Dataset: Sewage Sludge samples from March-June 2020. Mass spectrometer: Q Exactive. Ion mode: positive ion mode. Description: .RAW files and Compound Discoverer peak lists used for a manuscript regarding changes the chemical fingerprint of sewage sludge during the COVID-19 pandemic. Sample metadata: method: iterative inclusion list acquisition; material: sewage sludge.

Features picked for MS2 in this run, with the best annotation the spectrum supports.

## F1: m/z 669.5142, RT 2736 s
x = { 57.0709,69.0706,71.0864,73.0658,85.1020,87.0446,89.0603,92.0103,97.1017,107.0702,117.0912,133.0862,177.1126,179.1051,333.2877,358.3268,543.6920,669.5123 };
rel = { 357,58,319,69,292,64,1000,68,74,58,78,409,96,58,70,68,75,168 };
C35H73O11+; most likely C35H72O11 as [M+H]+. No structure assigned. Class: Organooxygen compounds.
Peak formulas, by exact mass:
  57.0709 = C4H9+
  69.0706 = C5H9+
  71.0864 = C5H11+
  73.0658 = C4H9O+
  85.1020 = C6H13+
  87.0446 = C4H7O2+
  89.0603 = C4H9O2+
  97.1017 = C7H13+
  107.0702 = C4H11O3+
  117.0912 = C6H13O2+
  133.0862 = C6H13O3+
  177.1126 = C8H17O4+
  669.5123 = C35H73O11+ precursor
Possible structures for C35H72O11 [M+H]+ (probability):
  CCCCCCCCCCCCCCCOCCOCCOCCOCCOCCOCCOCCOCCOCCOCCO 0.44
  other 0.56

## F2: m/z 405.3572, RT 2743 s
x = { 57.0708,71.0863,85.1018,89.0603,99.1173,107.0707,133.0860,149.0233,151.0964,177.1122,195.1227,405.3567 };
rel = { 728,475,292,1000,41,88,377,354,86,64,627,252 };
C23H49O5+; most likely C23H48O5 as [M+H]+. No structure assigned.
Peak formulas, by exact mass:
  57.0708 = C4H9+
  71.0863 = C5H11+
  85.1018 = C6H13+
  99.1173 = C7H15+
  107.0707 = C4H11O3+
  151.0964 = C6H15O4+
  195.1227 = C8H19O5+
  405.3567 = C23H49O5+ precursor
Possible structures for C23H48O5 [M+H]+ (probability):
  2-[2-[2-(2-pentadecoxyethoxy)ethoxy]ethoxy]ethanol, CCCCCCCCCCCCCCCOCCOCCOCCOCCO 0.30
  CC(C)CCCC(C)CCCC(C)CCOCCOCCOCCOCCO 0.04
  other 0.66

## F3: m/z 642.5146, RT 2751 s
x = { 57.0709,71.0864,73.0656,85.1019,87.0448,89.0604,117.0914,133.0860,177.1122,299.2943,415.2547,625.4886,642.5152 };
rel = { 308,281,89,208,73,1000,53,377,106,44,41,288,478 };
C33H72NO10+; most likely C33H68O10 as [M+NH4]+. No structure assigned.
Peak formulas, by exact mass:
  57.0709 = C4H9+
  71.0864 = C5H11+
  73.0656 = C4H9O+
  85.1019 = C6H13+
  87.0448 = C4H7O2+
  89.0604 = C4H9O2+
  117.0914 = C6H13O2+
  133.0860 = C6H13O3+
  177.1122 = C8H17O4+
  415.2547 = C18H39O10+
  642.5152 = C33H72NO10+ precursor
Possible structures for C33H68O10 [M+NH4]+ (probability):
  CCCCCCCCCCCCCCCOCCOCCOCCOCCOCCOCCOCCOCCOCCO 0.30
  other 0.70

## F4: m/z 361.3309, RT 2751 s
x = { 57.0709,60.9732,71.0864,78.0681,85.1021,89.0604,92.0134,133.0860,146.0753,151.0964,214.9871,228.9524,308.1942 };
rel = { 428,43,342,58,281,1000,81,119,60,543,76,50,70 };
C21H45O4+; most likely C21H44O4 as [M+H]+. No structure assigned. Class: Organooxygen compounds.
Peak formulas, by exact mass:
  57.0709 = C4H9+
  71.0864 = C5H11+
  85.1021 = C6H13+
  151.0964 = C6H15O4+
Possible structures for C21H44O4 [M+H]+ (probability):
  2-[2-(2-pentadecoxyethoxy)ethoxy]ethanol, CCCCCCCCCCCCCCCOCCOCCOCCO 0.59
  other 0.41

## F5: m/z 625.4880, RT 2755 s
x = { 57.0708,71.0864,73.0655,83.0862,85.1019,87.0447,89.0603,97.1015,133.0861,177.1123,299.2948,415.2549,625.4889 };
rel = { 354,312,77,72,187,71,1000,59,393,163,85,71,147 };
C33H69O10+; most likely C33H68O10 as [M+H]+. No structure assigned. Class: Organooxygen compounds.
Peak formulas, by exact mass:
  57.0708 = C4H9+
  71.0864 = C5H11+
  73.0655 = C4H9O+
  83.0862 = C6H11+
  85.1019 = C6H13+
  87.0447 = C4H7O2+
  89.0603 = C4H9O2+
  97.1015 = C7H13+
  133.0861 = C6H13O3+
  177.1123 = C8H17O4+
  299.2948 = C19H39O2+
  415.2549 = C18H39O10+
  625.4889 = C33H69O10+ precursor
Possible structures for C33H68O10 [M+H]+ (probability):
  CCCCCCCCCCCCCCCOCCOCCOCCOCCOCCOCCOCCOCCOCCO 0.30
  other 0.70

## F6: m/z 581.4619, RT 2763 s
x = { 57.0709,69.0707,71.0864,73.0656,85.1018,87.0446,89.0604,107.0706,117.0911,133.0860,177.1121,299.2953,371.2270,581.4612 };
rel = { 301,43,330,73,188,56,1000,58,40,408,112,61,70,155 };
C31H65O9+; most likely C31H64O9 as [M+H]+. No structure assigned.
Peak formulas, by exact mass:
  57.0709 = C4H9+
  69.0707 = C5H9+
  71.0864 = C5H11+
  73.0656 = C4H9O+
  85.1018 = C6H13+
  87.0446 = C4H7O2+
  107.0706 = C4H11O3+
  117.0911 = C6H13O2+
  299.2953 = C19H39O2+
  581.4612 = C31H65O9+ precursor
Possible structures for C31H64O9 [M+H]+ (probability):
  CCCCCCCCCCCCCCCOCCOCCOCCOCCOCCOCCOCCOCCO 0.46
  other 0.54

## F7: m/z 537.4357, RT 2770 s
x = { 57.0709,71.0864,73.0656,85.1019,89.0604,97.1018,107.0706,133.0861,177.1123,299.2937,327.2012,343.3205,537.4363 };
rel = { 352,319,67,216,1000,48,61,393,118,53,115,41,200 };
C29H61O8+; most likely C29H60O8 as [M+H]+. No structure assigned.
Peak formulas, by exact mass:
  57.0709 = C4H9+
  71.0864 = C5H11+
  73.0656 = C4H9O+
  85.1019 = C6H13+
  97.1018 = C7H13+
  107.0706 = C4H11O3+
  537.4363 = C29H61O8+ precursor
Possible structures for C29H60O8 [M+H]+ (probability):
  CCCCCCCCCCCCCCCOCCOCCOCCOCCOCCOCCOCCO 0.47
  CC(C)CCCC(C)CCCC(C)CCOCCOCCOCCOCCOCCOCCOCCO 0.04
  other 0.49

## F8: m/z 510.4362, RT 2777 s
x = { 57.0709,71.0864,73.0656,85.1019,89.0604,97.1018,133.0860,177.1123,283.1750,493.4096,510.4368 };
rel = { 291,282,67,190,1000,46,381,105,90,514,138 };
C27H60NO7+; most likely C27H56O7 as [M+NH4]+. No structure assigned.
Peak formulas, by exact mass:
  57.0709 = C4H9+
  71.0864 = C5H11+
  73.0656 = C4H9O+
  85.1019 = C6H13+
  97.1018 = C7H13+
  510.4368 = C27H60NO7+ precursor
Possible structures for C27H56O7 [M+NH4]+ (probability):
  CCCCCCCCCCCCCCCOCCOCCOCCOCCOCCOCCO 0.57
  other 0.43

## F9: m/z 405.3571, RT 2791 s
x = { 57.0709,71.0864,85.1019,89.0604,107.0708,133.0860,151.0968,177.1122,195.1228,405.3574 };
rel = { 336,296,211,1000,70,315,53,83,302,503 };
C23H49O5+; most likely C23H48O5 as [M+H]+. No structure assigned.
Peak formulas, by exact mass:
  57.0709 = C4H9+
  71.0864 = C5H11+
  85.1019 = C6H13+
  107.0708 = C4H11O3+
  151.0968 = C6H15O4+
  195.1228 = C8H19O5+
  405.3574 = C23H49O5+ precursor
Possible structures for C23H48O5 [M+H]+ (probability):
  2-[2-[2-(2-pentadecoxyethoxy)ethoxy]ethoxy]ethanol, CCCCCCCCCCCCCCCOCCOCCOCCOCCO 0.30
  CC(C)CCCC(C)CCCC(C)CCOCCOCCOCCOCCO 0.04
  other 0.66

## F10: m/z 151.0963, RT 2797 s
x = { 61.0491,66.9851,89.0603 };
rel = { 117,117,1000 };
C6H15O4+; most likely C6H14O4 as [M+H]+. No structure assigned.
Peak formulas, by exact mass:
  89.0603 = C4H9O2+ (loss of C2H6O2)
Possible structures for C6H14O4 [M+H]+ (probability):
  Triethylene glycol, OCCOCCOCCO 0.45
  other 0.55

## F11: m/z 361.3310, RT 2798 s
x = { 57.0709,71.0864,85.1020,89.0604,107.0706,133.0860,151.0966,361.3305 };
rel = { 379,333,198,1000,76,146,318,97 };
C21H45O4+; most likely C21H44O4 as [M+H]+. No structure assigned. Class: Organooxygen compounds.
Peak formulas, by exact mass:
  57.0709 = C4H9+
  71.0864 = C5H11+
  85.1020 = C6H13+
  107.0706 = C4H11O3+
  151.0966 = C6H15O4+
  361.3305 = C21H45O4+ precursor
Possible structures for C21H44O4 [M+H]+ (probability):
  2-[2-(2-pentadecoxyethoxy)ethoxy]ethanol, CCCCCCCCCCCCCCCOCCOCCOCCO 0.60
  other 0.40

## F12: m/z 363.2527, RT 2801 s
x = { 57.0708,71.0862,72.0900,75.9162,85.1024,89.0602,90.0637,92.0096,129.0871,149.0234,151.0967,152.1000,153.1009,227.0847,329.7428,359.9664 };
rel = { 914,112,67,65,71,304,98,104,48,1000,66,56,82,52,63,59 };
C22H35O4+; most likely C22H34O4 as [M+H]+. No structure assigned.
Peak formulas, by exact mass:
  57.0708 = C4H9+
  71.0862 = C5H11+
  85.1024 = C6H13+
  149.0234 = C8H5O3+
  151.0967 = C6H15O4+
Possible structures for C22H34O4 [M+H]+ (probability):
  Diisoheptyl phthalate, CC(C)CCCCOC(=O)c1ccccc1C(=O)OCCCCC(C)C 0.25
  Diheptyl phthalate, CCCCCCCOC(=O)c1ccccc1C(=O)OCCCCCCC 0.10
  bis(2-ethylpentyl) benzene-1,2-dicarboxylate, CCCC(CC)COC(=O)c1ccccc1C(=O)OCC(CC)CCC 0.03
  bis(2,4-dimethylpentan-3-yl) benzene-1,2-dicarboxylate, CC(C)C(OC(=O)c1ccccc1C(=O)OC(C(C)C)C(C)C)C(C)C 0.03
  bis(3-ethylpentan-3-yl) benzene-1,2-dicarboxylate, CCC(CC)(CC)OC(=O)c1ccccc1C(=O)OC(CC)(CC)CC 0.03
  other 0.56

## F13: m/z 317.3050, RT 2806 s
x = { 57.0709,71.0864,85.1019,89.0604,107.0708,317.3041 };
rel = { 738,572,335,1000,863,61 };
C19H41O3+; most likely C19H40O3 as [M+H]+. No structure assigned.
Peak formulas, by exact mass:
  57.0709 = C4H9+
  71.0864 = C5H11+
  85.1019 = C6H13+
  107.0708 = C4H11O3+
  317.3041 = C19H41O3+ precursor
Possible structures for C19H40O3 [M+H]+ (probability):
  2-(2-pentadecoxyethoxy)ethanol, CCCCCCCCCCCCCCCOCCOCCO 0.25
  CC(C)CCCCCCCCCCCCOCCOCCO (in silico) 0.04
  2-[2-(3,7,11-trimethyldodecoxy)ethoxy]ethanol, CC(C)CCCC(C)CCCC(C)CCOCCOCCO 0.03
  other 0.68

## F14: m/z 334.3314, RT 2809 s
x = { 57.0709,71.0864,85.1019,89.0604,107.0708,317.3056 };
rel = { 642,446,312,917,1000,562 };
C19H44NO3+; most likely C19H40O3 as [M+NH4]+. No structure assigned. Class: Organooxygen compounds.
Peak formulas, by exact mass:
  57.0709 = C4H9+
  71.0864 = C5H11+
  85.1019 = C6H13+
  107.0708 = C4H11O3+
  317.3056 = C19H41O3+ (loss of NH3)
Possible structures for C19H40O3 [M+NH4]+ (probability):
  2-(2-pentadecoxyethoxy)ethanol, CCCCCCCCCCCCCCCOCCOCCO 0.21
  CC(C)CCCCCCCCCCCCOCCOCCO (in silico) 0.06
  2-[2-(3,7,11-trimethyldodecoxy)ethoxy]ethanol, CC(C)CCCC(C)CCCC(C)CCOCCOCCO 0.04
  other 0.69

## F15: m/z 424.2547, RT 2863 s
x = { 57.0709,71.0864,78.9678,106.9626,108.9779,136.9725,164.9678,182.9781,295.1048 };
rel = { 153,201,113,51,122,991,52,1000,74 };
C20H42NO4S2+; most likely C20H38O4S2 as [M+NH4]+. No structure assigned.
Peak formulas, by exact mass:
  57.0709 = C4H9+
  71.0864 = C5H11+
  78.9678 = CH3S2+
  106.9626 = C2H3OS2+
  108.9779 = C2H5OS2+
  136.9725 = C3H5O2S2+
  164.9678 = C4H5O3S2+
  182.9781 = C4H7O4S2+
  295.1048 = C12H23O4S2+ (loss of C8H19N)
Possible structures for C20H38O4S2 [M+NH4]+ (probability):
  CCCCC(CC)COC(=O)CSSCC(=O)OCC(CC)CCCC 0.21
  CC(C)CCCCCOC(=O)CSSCC(=O)OCCCCCC(C)C 0.07
  octyl 2-[(2-octoxy-2-oxoethyl)disulfanyl]acetate, CCCCCCCCOC(=O)CSSCC(=O)OCCCCCCCC 0.04
  CCCCCC(CC)OC(=O)CSSCC(=O)OC(CC)CCCCC 0.04
  other 0.64

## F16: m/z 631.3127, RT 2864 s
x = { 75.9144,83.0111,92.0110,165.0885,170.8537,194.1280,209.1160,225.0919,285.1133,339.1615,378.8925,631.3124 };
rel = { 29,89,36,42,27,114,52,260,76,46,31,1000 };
Not annotated.

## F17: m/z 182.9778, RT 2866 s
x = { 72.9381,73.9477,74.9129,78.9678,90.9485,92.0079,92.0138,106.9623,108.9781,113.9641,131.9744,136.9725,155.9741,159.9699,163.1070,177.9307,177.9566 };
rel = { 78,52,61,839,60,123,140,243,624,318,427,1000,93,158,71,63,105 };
C4H7O4S2+; most likely C4H6O4S2 as [M+H]+. No structure assigned. Class: Carboxylic acids and derivatives.
Peak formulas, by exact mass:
  78.9678 = CH3S2+ (loss of C3H4O4)
  106.9623 = C2H3OS2+ (loss of C2H4O3)
  108.9781 = C2H5OS2+ (loss of C2H2O3)
  136.9725 = C3H5O2S2+ (loss of CH2O2)
Possible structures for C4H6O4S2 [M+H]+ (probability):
  2-(carboxymethyldisulfanyl)acetic acid, O=C(O)CSSCC(=O)O 0.39
  other 0.61

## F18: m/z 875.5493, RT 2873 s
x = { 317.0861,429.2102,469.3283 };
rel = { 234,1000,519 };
Unknown.

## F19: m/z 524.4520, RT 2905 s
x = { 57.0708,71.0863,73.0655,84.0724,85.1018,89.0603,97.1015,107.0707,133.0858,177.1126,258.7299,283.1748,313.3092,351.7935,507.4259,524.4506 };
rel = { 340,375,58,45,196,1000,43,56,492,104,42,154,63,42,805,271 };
C28H62NO7+; most likely C28H58O7 as [M+NH4]+. No structure assigned. Class: Organooxygen compounds.
Peak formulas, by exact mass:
  57.0708 = C4H9+
  71.0863 = C5H11+
  73.0655 = C4H9O+
  85.1018 = C6H13+
  97.1015 = C7H13+
  107.0707 = C4H11O3+
  524.4506 = C28H62NO7+ precursor
Possible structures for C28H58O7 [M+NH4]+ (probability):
  CCCCCCCCCCCCCCCCOCCOCCOCCOCCOCCOCCO 0.30
  other 0.70

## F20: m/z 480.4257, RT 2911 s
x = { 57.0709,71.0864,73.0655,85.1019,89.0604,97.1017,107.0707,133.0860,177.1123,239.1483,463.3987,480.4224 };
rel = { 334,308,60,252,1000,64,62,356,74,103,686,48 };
C26H58NO6+; most likely C26H54O6 as [M+NH4]+. No structure assigned.
Peak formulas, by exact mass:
  57.0709 = C4H9+
  71.0864 = C5H11+
  73.0655 = C4H9O+
  85.1019 = C6H13+
  97.1017 = C7H13+
  107.0707 = C4H11O3+
  480.4224 = C26H58NO6+ precursor
Possible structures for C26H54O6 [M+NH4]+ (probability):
  2-[2-[2-[2-(2-hexadecoxyethoxy)ethoxy]ethoxy]ethoxy]ethanol, CCCCCCCCCCCCCCCCOCCOCCOCCOCCOCCO 0.30
  other 0.70

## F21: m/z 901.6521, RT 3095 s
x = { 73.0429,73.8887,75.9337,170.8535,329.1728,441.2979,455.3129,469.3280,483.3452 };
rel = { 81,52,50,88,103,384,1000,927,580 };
No annotation.

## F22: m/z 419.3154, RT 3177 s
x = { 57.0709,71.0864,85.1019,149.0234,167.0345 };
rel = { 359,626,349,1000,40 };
No annotation.

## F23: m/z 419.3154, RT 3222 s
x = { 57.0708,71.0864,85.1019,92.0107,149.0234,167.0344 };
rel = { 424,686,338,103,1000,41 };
No confident match or formula.

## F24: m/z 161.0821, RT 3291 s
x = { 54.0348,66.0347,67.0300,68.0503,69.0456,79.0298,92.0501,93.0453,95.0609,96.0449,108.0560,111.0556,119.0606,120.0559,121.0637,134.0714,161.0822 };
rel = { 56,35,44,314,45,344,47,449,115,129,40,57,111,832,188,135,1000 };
The ion is C8H9N4+.
Peak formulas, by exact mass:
  54.0348 = C3H4N+ (loss of C5H5N3)
  66.0347 = C4H4N+ (loss of C4H5N3)
  67.0300 = C3H3N2+ (loss of C5H6N2)
  68.0503 = C4H6N+ (loss of C4H3N3)
  69.0456 = C3H5N2+ (loss of C5H4N2)
  79.0298 = C4H3N2+ (loss of C4H6N2)
  92.0501 = C6H6N+ (loss of C2H3N3)
  93.0453 = C5H5N2+ (loss of C3H4N2)
  95.0609 = C5H7N2+ (loss of C3H2N2)
  108.0560 = C5H6N3+ (loss of C3H3N)
  119.0606 = C7H7N2+ (loss of CH2N2)
  120.0559 = C6H6N3+ (loss of C2H3N)
  121.0637 = C6H7N3+•
  134.0714 = C7H8N3+ (loss of HCN)
  161.0822 = C8H9N4+ precursor

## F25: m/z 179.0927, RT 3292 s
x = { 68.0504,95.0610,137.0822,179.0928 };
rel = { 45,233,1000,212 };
The ion is C8H11N4O+.
Peak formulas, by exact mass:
  68.0504 = C4H6N+ (loss of C4H5N3O)
  95.0610 = C5H7N2+ (loss of C3H4N2O)
  137.0822 = C6H9N4+ (loss of C2H2O)
  179.0928 = C8H11N4O+ precursor

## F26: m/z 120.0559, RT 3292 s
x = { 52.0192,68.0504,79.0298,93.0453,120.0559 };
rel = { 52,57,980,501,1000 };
The ion is C6H6N3+.
Peak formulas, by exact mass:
  52.0192 = C3H2N+ (loss of C3H4N2)
  79.0298 = C4H3N2+ (loss of C2H3N)
  93.0453 = C5H5N2+ (loss of HCN)
  120.0559 = C6H6N3+ precursor

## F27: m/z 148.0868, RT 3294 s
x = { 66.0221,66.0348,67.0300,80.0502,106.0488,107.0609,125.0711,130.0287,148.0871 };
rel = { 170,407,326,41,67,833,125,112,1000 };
The ion is C8H10N3+.
Peak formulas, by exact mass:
  66.0221 = C3H2N2+•
  66.0348 = C4H4N+ (loss of C4H6N2)
  67.0300 = C3H3N2+ (loss of C5H7N)
  80.0502 = C5H6N+ (loss of C3H4N2)
  107.0609 = C6H7N2+ (loss of C2H3N)
  148.0871 = C8H10N3+ precursor

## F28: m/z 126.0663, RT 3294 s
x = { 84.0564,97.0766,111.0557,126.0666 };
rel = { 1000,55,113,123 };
C5H8N3O+; most likely C5H7N3O as [M+H]+. No structure assigned.
Peak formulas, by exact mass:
  84.0564 = C3H6N3+ (loss of C2H2O)
  126.0666 = C5H8N3O+ precursor

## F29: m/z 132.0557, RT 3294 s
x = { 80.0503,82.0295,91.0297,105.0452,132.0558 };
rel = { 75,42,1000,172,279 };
The ion is C7H6N3+.
Peak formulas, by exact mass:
  91.0297 = C5H3N2+ (loss of C2H3N)
  105.0452 = C6H5N2+ (loss of HCN)
  132.0558 = C7H6N3+ precursor

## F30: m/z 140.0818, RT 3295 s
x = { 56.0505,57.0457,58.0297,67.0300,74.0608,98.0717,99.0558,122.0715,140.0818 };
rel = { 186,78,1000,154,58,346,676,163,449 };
The ion is C6H10N3O+.
Peak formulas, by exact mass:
  56.0505 = C3H6N+ (loss of C3H4N2O)
  57.0457 = C2H5N2+ (loss of C4H5NO)
  58.0297 = C2H4NO+ (loss of C4H6N2)
  67.0300 = C3H3N2+ (loss of C3H7NO)
  74.0608 = C3H8NO+ (loss of C3H2N2)
  98.0717 = C4H8N3+ (loss of C2H2O)
  99.0558 = C4H7N2O+ (loss of C2H3N)
  122.0715 = C6H8N3+ (loss of H2O)
  140.0818 = C6H10N3O+ precursor

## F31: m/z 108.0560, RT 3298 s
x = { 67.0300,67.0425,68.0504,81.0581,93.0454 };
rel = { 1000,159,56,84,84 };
The ion is C5H6N3+.
Peak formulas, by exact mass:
  67.0300 = C3H3N2+ (loss of C2H3N)
  68.0504 = C4H6N+ (loss of CN2)
